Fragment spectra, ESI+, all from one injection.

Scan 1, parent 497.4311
160.1331, 100% [C8H18NO2+]; 86.0966, 83% [C5H12N+]; 100.1122, 34% [C6H14N+]; 83.0857, 32% [C6H11+]; 143.1066, 15% [C8H15O2+]; 310.3101, 8% [C20H40NO+]; 174.1494, 4% [C9H20NO2+]; 118.1229, 4% [C6H16NO+]; 338.3070, 4%; 225.9731, 3%; 106.1430, 3%; 185.1647, 3%; 128.1067, 3%; 164.1550, 3%; 165.1932, 2%; 200.1650, 2%
ID: Best formula C29H56N2O4 as [M+H]+; not identified further. Eluted at 8.1 min.

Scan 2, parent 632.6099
632.6093, 100% [C40H78N3O2+ (precursor)]; 308.2952, 28% [C20H38NO+]; 379.3692, 14% [C24H47N2O+]; 126.1281, 8% [C8H16N+]; 164.9207, 3%; 141.9824, 2%; 81.0701, 2% [C6H9+]; 148.9577, 2%; 216.0025, 2%; 356.0070, 2%; 353.8814, 2%
ID: The ion is C40H78N3O2+. Estimated probability 0.95. Eluted at 8.4 min.

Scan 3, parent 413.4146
413.4144, 100% [C30H53+ (precursor)]; 163.1482, 58% [C12H19+]; 95.0856, 55% [C7H11+]; 109.1013, 54% [C8H13+]; 149.1326, 44% [C11H17+]; 121.1012, 34% [C9H13+]; 81.0701, 33% [C6H9+]; 123.1169, 31% [C9H15+]; 177.1638, 31% [C13H21+]; 135.1168, 27% [C10H15+]; 107.0856, 25% [C8H11+]; 83.0857, 25% [C6H11+]; 191.1794, 24% [C14H23+]; 97.1013, 18% [C7H13+]; 111.1169, 18% [C8H15+]; 137.1325, 16% [C10H17+]; 93.0700, 13% [C7H9+]; 125.1325, 7% [C9H17+]; 357.3519, 5% [C26H45+]; 119.0855, 5% [C9H11+]; 151.1482, 5% [C11H19+]; 343.3361, 4% [C25H43+]; 331.3362, 4% [C24H43+]; 79.0544, 4% [C6H7+]; 133.1011, 4% [C10H13+]; 205.1951, 4% [C15H25+]; 147.1169, 3% [C11H15+]; 85.1013, 3% [C6H13+]; 165.1639, 3% [C12H21+]; 161.1327, 3% [C12H17+]; 179.1794, 3% [C13H23+]; 105.0699, 3% [C8H9+]; 317.3207, 3% [C23H41+]; 175.1484, 3% [C13H19+]; 219.2108, 2% [C16H27+]; 193.1953, 2%
ID: The ion is C30H53+. Possibly formed in the source. Estimated probability 0.94. Eluted at 8.6 min.

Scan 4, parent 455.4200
118.1226, 100% [C6H16NO+]; 86.0965, 62% [C5H12N+]; 437.4095, 28% [C27H53N2O2+]; 205.1588, 10% [C14H21O+]; 83.0859, 8% [C6H11+]; 128.1070, 5% [C7H14NO+]; 203.1795, 2%; 213.1961, 2%; 100.1120, 2%; 310.3090, 2%; 95.0855, 2%
ID: C27H55N2O3+ fits the precursor and fragments; [M+H]+ of C27H54N2O3. Structure not assigned. Eluted at 7.2 min.

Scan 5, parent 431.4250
95.0856, 100% [C7H11+]; 109.1012, 76% [C8H13+]; 413.4144, 70% [C30H53+]; 163.1480, 59% [C12H19+]; 123.1168, 55% [C9H15+]; 81.0700, 54% [C6H9+]; 149.1325, 47% [C11H17+]; 137.1324, 45% [C10H17+]; 191.1794, 38% [C14H23+]; 177.1641, 37% [C13H21+]; 83.0856, 33% [C6H11+]; 97.1013, 31% [C7H13+]; 121.1011, 29% [C9H13+]; 135.1170, 28% [C10H15+]; 111.1169, 26% [C8H15+]; 107.0857, 24% [C8H11+]; 431.4249, 21% [C30H55O+ (precursor)]; 93.0699, 16% [C7H9+]; 151.1481, 12% [C11H19+]; 357.3520, 12% [C26H45+]; 193.1955, 11% [C14H25+]; 125.1325, 10% [C9H17+]; 331.3370, 9% [C24H43+]; 179.1792, 7% [C13H23+]; 133.1010, 6% [C10H13+]; 79.0544, 6% [C6H7+]; 161.1318, 4%; 343.3351, 4%; 165.1636, 3%; 90.9764, 3%; 317.3206, 3%; 205.1946, 3%; 139.9941, 3%; 112.9850, 3%; 175.1492, 3%; 119.0852, 2%
ID: Tentative composition C30H55O+. Estimated probability 0.69. Eluted at 8.6 min.

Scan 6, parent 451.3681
144.0807, 100% [C10H10N+]; 97.1012, 35% [C7H13+]; 451.3682, 33% [C30H47N2O+ (precursor)]; 111.1167, 31% [C8H15+]; 83.0856, 30% [C6H11+]; 291.2683, 24% [C20H35O+]; 125.1324, 19% [C9H17+]; 95.0856, 18% [C7H11+]; 161.1078, 18% [C10H13N2+]; 109.1013, 15% [C8H13+]; 81.0700, 12% [C6H9+]; 123.1167, 5% [C9H15+]; 85.1012, 5% [C6H13+]; 429.8131, 5%; 94.9037, 4%; 273.2585, 4%; 75.0174, 3%
ID: Likely formula C30H46N2O ([M+H]+, ion C30H47N2O+). Likely class: Indoles and derivatives. Estimated probability 0.79. Eluted at 8.8 min.

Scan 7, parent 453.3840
144.0808, 100% [C10H10N+]; 453.3836, 16% [C30H49N2O+ (precursor)]; 161.1073, 15% [C10H13N2+]
ID: FA 20:1 amide of tryptamine, C30H48N2O, [M+H]+ (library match). Belongs to N-acyl amide. Eluted at 8.8 min.

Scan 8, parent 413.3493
144.0809, 100% [C10H10N+]; 163.1483, 14% [C12H19+]; 95.0857, 12% [C7H11+]; 109.1012, 10% [C8H13+]; 413.3476, 9% [C22H45N4O3+ (precursor)]; 161.1075, 8% [C10H13N2+]; 83.0857, 8% [C6H11+]; 81.0700, 7% [C6H9+]; 149.1324, 7% [C11H17+]; 121.1012, 7% [C9H13+]; 177.1642, 7% [C13H21+]; 135.1168, 7% [C10H15+]; 107.0854, 6% [C8H11+]; 123.1168, 6% [C9H15+]; 97.1013, 5% [C7H13+]; 191.1802, 4% [C14H23+]; 137.1326, 4%; 396.3259, 4%; 111.1168, 3%; 93.0699, 3%
ID: Level 4: C22H44N4O3 | [M+H]+. Eluted at 8.5 min.

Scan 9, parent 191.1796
191.1794, 100% [C14H23+ (precursor)]; 135.1170, 50% [C10H15+]; 95.0855, 41% [C7H11+]; 121.1014, 33% [C9H13+]; 109.1013, 30% [C8H13+]; 107.0854, 21% [C8H11+]; 149.1324, 20% [C11H17+]; 93.0699, 10% [C7H9+]; 81.0701, 10% [C6H9+]; 123.1165, 7% [C9H15+]; 83.0857, 7% [C6H11+]; 149.0821, 5%; 133.0758, 3%; 132.0913, 3%; 150.1026, 2%
ID: The ion is C14H23+. Estimated probability 1.00. Eluted at 8.6 min.

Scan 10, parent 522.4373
97.0284, 100% [C5H5O2+]; 85.1013, 52% [C6H13+]; 75.0442, 36% [C3H7O2+]; 153.0545, 35% [C8H9O3+]; 115.0390, 30% [C5H7O3+]; 225.0969, 25% [C8H17O7+]; 191.0915, 23% [C8H15O5+]; 505.4113, 20% [C28H57O7+]; 189.0757, 19% [C8H13O5+]; 171.0649, 19% [C8H11O4+]; 87.0443, 14% [C4H7O2+]; 355.3564, 12% [C23H47O2+]; 207.0862, 12% [C8H15O6+]; 83.0857, 12% [C6H11+]; 133.0496, 12% [C5H9O4+]; 155.0698, 11% [C8H11O3+]; 111.1169, 11% [C8H15+]; 451.3803, 10% [C28H51O4+]; 97.1013, 10% [C7H13+]; 111.0442, 9% [C6H7O2+]; 117.0549, 8% [C5H9O3+]; 89.0235, 8% [C3H5O3+]; 99.1168, 8% [C7H15+]; 119.9071, 8%; 93.0545, 7% [C3H9O3+]; 101.0597, 7% [C5H9O2+]; 76.8742, 6%
ID: Ion C28H60NO7+; neutral C28H56O7, RDBE 1; structure open. Eluted at 7.2 min.

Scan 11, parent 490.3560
162.0220, 100% [C5H8NO3S+]; 130.0500, 37% [C5H8NO3+]; 85.1014, 31% [C6H13+]; 84.0445, 8% [C4H6NO+]; 160.0432, 7% [C6H10NO2S+]; 116.0163, 5% [C4H6NOS+]; 113.1323, 5% [C8H17+]; 120.9954, 5% [C3H5O3S+]; 114.0271, 4%; 97.9376, 3%
ID: Precursor ion composition C26H52NO5S+; no structure assigned. Eluted at 8.0 min.

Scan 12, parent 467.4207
118.1227, 100% [C6H16NO+]; 86.0966, 53% [C5H12N+]; 449.4102, 18% [C28H53N2O2+]; 83.0857, 7% [C6H11+]; 322.3104, 4% [C21H40NO+]; 128.1070, 3%; 100.1123, 3%; 95.0856, 2%; 213.1956, 2%; 350.3032, 2%
ID: Tentative composition C28H55N2O3+. Estimated probability 0.67. Eluted at 7.1 min.

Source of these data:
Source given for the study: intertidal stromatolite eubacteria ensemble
MS platform: Q Exactive
Preparation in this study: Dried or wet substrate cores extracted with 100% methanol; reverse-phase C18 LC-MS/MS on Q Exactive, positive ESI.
Run details: setting: Middle of pool; core depth: top; time: day 2; extract: methanol (100%); method: C18 reverse phase, positive ESI, Q Exactive; material: stromatolite substrate core
Dataset: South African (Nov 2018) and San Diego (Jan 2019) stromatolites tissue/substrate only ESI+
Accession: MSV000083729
